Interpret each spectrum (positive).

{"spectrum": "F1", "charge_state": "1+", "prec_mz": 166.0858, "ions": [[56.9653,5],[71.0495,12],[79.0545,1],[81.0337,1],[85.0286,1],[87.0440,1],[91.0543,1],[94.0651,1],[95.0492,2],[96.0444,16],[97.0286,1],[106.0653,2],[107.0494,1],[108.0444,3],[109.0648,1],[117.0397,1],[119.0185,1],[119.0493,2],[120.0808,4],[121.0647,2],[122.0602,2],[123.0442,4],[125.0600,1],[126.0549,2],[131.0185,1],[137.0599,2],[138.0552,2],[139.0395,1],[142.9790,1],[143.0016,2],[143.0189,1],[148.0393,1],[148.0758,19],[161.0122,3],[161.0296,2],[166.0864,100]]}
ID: The ion is C9H12NO2+. It comes off at 21 s.
Peaks:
  m/z 71.0495 C4H7O+
  m/z 79.0545 C6H7+
  m/z 81.0337 C5H5O+
  m/z 85.0286 C4H5O2+
  m/z 87.0440 C4H7O2+
  m/z 91.0543 C7H7+
  m/z 94.0651 C6H8N+
  m/z 95.0492 C6H7O+
  m/z 96.0444 C5H6NO+
  m/z 97.0286 C5H5O2+
  m/z 106.0653 C7H8N+
  m/z 107.0494 C7H7O+
  m/z 108.0444 C6H6NO+
  m/z 109.0648 C7H9O+
  m/z 119.0493 C8H7O+
  m/z 120.0808 C8H10N+
  m/z 121.0647 C8H9O+
  m/z 122.0602 C7H8NO+
  m/z 123.0442 C7H7O2+
  m/z 125.0600 C7H9O2+
  m/z 126.0549 C6H8NO2+
  m/z 137.0599 C8H9O2+
  m/z 138.0552 C7H8NO2+
  m/z 148.0758 C9H10NO+
  m/z 166.0864 C9H12NO2+ precursor

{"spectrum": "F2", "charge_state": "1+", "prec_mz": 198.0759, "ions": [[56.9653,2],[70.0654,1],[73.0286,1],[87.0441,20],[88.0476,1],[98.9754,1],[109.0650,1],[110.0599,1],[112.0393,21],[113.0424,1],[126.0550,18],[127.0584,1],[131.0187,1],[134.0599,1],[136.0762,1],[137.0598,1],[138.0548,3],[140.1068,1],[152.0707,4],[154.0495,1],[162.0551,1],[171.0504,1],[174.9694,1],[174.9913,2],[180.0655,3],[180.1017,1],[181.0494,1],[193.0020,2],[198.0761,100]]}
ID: The ion is C9H12NO4+. It comes off at 22 s.
Peaks:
  m/z 87.0441 C4H7O2+
  m/z 112.0393 C5H6NO2+
  m/z 126.0550 C6H8NO2+
  m/z 137.0598 C8H9O2+
  m/z 138.0548 C7H8NO2+
  m/z 152.0707 C8H10NO2+
  m/z 154.0495 C7H8NO3+
  m/z 180.0655 C9H10NO3+
  m/z 181.0494 C9H9O4+
  m/z 198.0761 C9H12NO4+ precursor

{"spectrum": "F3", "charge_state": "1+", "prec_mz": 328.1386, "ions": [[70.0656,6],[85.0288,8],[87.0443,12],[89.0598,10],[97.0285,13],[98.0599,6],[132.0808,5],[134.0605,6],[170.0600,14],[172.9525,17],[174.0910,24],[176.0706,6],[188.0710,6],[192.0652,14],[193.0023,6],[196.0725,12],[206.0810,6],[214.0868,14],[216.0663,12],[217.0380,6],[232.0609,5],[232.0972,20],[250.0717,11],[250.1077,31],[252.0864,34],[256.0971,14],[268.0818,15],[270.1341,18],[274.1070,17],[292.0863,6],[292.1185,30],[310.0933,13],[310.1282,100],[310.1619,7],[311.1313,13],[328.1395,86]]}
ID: C15H22NO7+; most likely C15H21NO7 as [M+H]+. No structure assigned. It comes off at 23 s.
Peaks:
  m/z 70.0656 C4H8N+
  m/z 85.0288 C4H5O2+
  m/z 87.0443 C4H7O2+
  m/z 89.0598 C4H9O2+
  m/z 97.0285 C5H5O2+
  m/z 98.0599 C5H8NO+
  m/z 132.0808 C9H10N+
  m/z 134.0605 C8H8NO+
  m/z 170.0600 C11H8NO+
  m/z 174.0910 C11H12NO+
  m/z 176.0706 C10H10NO2+
  m/z 192.0652 C10H10NO3+
  m/z 196.0725 C10H12O4+•
  m/z 206.0810 C11H12NO3+
  m/z 214.0868 C13H12NO2+
  m/z 216.0663 C12H10NO3+
  m/z 232.0609 C12H10NO4+
  m/z 232.0972 C13H14NO3+
  m/z 250.0717 C12H12NO5+
  m/z 250.1077 C13H16NO4+
  m/z 252.0864 C12H14NO5+
  m/z 256.0971 C15H14NO3+
  m/z 268.0818 C12H14NO6+
  m/z 270.1341 C13H20NO5+
  m/z 274.1070 C15H16NO4+
  m/z 292.1185 C15H18NO5+
  m/z 310.1282 C15H20NO6+
  m/z 328.1395 C15H22NO7+ precursor

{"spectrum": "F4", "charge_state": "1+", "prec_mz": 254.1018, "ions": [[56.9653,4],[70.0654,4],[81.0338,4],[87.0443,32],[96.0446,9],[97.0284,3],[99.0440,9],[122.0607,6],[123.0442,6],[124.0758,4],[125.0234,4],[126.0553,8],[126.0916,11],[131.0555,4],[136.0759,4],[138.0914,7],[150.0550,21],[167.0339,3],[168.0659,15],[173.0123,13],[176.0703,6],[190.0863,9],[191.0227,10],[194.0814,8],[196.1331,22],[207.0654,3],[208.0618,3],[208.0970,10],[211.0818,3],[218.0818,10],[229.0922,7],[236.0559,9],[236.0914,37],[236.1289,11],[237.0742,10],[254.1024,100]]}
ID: The ion is C12H16NO5+. It comes off at 29 s.
Candidates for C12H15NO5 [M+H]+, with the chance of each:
  10% O=C(O)CCCN1C(=O)C2C3CCC(O3)C2C1=O
  90% other
Peaks:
  m/z 70.0654 C4H8N+
  m/z 81.0338 C5H5O+
  m/z 87.0443 C4H7O2+
  m/z 96.0446 C5H6NO+
  m/z 97.0284 C5H5O2+
  m/z 99.0440 C5H7O2+
  m/z 122.0607 C7H8NO+
  m/z 123.0442 C7H7O2+
  m/z 124.0758 C7H10NO+
  m/z 125.0234 C6H5O3+
  m/z 126.0553 C6H8NO2+
  m/z 126.0916 C7H12NO+
  m/z 136.0759 C8H10NO+
  m/z 138.0914 C8H12NO+
  m/z 150.0550 C8H8NO2+
  m/z 167.0339 C8H7O4+
  m/z 168.0659 C8H10NO3+
  m/z 176.0703 C10H10NO2+
  m/z 190.0863 C11H12NO2+
  m/z 194.0814 C10H12NO3+
  m/z 207.0654 C11H11O4+
  m/z 208.0970 C11H14NO3+
  m/z 218.0818 C12H12NO3+
  m/z 236.0914 C12H14NO4+
  m/z 254.1024 C12H16NO5+ precursor

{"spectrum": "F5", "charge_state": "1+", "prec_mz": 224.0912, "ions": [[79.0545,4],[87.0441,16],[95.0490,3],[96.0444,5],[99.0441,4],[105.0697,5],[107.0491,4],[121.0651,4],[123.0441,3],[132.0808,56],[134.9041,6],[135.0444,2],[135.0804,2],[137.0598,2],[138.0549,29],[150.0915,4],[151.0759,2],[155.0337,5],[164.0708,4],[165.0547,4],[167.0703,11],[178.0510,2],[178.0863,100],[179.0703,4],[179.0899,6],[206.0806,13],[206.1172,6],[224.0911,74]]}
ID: The ion is C11H14NO4+. It comes off at 30 s.
Peaks:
  m/z 87.0441 C4H7O2+
  m/z 96.0444 C5H6NO+
  m/z 105.0697 C8H9+
  m/z 132.0808 C9H10N+
  m/z 138.0549 C7H8NO2+
  m/z 150.0915 C9H12NO+
  m/z 155.0337 C7H7O4+
  m/z 165.0547 C9H9O3+
  m/z 167.0703 C9H11O3+
  m/z 178.0863 C10H12NO2+
  m/z 206.0806 C11H12NO3+
  m/z 224.0911 C11H14NO4+ precursor

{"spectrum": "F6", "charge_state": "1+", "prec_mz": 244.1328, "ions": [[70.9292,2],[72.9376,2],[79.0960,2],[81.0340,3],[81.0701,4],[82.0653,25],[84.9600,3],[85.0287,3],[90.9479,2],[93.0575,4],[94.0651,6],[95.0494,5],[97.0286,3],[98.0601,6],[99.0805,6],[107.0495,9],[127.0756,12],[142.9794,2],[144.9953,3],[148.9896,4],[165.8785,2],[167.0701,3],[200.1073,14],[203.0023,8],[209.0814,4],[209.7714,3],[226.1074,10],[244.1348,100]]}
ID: The ion is C15H18NO2+. It comes off at 39 s.
Peaks:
  m/z 81.0340 C5H5O+
  m/z 81.0701 C6H9+
  m/z 82.0653 C5H8N+
  m/z 85.0287 C4H5O2+
  m/z 93.0575 C6H7N+•
  m/z 94.0651 C6H8N+
  m/z 95.0494 C6H7O+
  m/z 97.0286 C5H5O2+
  m/z 98.0601 C5H8NO+
  m/z 99.0805 C6H11O+
  m/z 107.0495 C7H7O+
  m/z 127.0756 C7H11O2+
  m/z 200.1073 C13H14NO+
  m/z 244.1348 C15H18NO2+ precursor

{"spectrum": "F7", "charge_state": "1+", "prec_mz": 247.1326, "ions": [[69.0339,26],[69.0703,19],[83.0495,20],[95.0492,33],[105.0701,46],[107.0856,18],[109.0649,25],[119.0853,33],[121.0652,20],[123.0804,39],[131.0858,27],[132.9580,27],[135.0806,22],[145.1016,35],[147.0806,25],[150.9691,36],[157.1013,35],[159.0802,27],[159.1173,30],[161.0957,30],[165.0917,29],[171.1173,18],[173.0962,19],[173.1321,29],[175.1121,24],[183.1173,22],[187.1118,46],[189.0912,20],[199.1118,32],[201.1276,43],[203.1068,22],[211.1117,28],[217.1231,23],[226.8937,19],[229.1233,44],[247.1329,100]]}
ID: The ion is C15H19O3+. It comes off at 92 s.
Peaks:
  m/z 69.0339 C4H5O+
  m/z 69.0703 C5H9+
  m/z 83.0495 C5H7O+
  m/z 95.0492 C6H7O+
  m/z 105.0701 C8H9+
  m/z 107.0856 C8H11+
  m/z 109.0649 C7H9O+
  m/z 119.0853 C9H11+
  m/z 121.0652 C8H9O+
  m/z 123.0804 C8H11O+
  m/z 131.0858 C10H11+
  m/z 135.0806 C9H11O+
  m/z 145.1016 C11H13+
  m/z 147.0806 C10H11O+
  m/z 157.1013 C12H13+
  m/z 159.0802 C11H11O+
  m/z 159.1173 C12H15+
  m/z 161.0957 C11H13O+
  m/z 165.0917 C10H13O2+
  m/z 171.1173 C13H15+
  m/z 173.0962 C12H13O+
  m/z 173.1321 C13H17+
  m/z 175.1121 C12H15O+
  m/z 183.1173 C14H15+
  m/z 187.1118 C13H15O+
  m/z 189.0912 C12H13O2+
  m/z 199.1118 C14H15O+
  m/z 201.1276 C14H17O+
  m/z 203.1068 C13H15O2+
  m/z 211.1117 C15H15O+
  m/z 217.1231 C14H17O2+
  m/z 229.1233 C15H17O2+
  m/z 247.1329 C15H19O3+ precursor

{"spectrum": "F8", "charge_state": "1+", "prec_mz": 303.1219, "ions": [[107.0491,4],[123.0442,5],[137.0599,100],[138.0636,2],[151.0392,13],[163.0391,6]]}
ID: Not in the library, but it fragments like 1,2-bis(3,4-dimethoxyphenyl)ethanone (COc1ccc(CC(=O)c2ccc(OC)c(OC)c2)cc1OC) offset by -14.0157 = -CH2. Likely C17H18O5, observed as [M+H]+. The formula is firmer than the structure. It comes off at 114 s.
Peaks:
  m/z 107.0491 C7H7O+
  m/z 123.0442 C7H7O2+
  m/z 137.0599 C8H9O2+
  m/z 151.0392 C8H7O3+

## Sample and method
Mass spectrometer: Q Exactive
Study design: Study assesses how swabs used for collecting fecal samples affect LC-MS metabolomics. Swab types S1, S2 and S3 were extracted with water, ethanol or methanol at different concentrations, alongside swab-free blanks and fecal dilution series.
Method: C18 RP-UHPLC Q Exactive positive
Run type: blank
Title: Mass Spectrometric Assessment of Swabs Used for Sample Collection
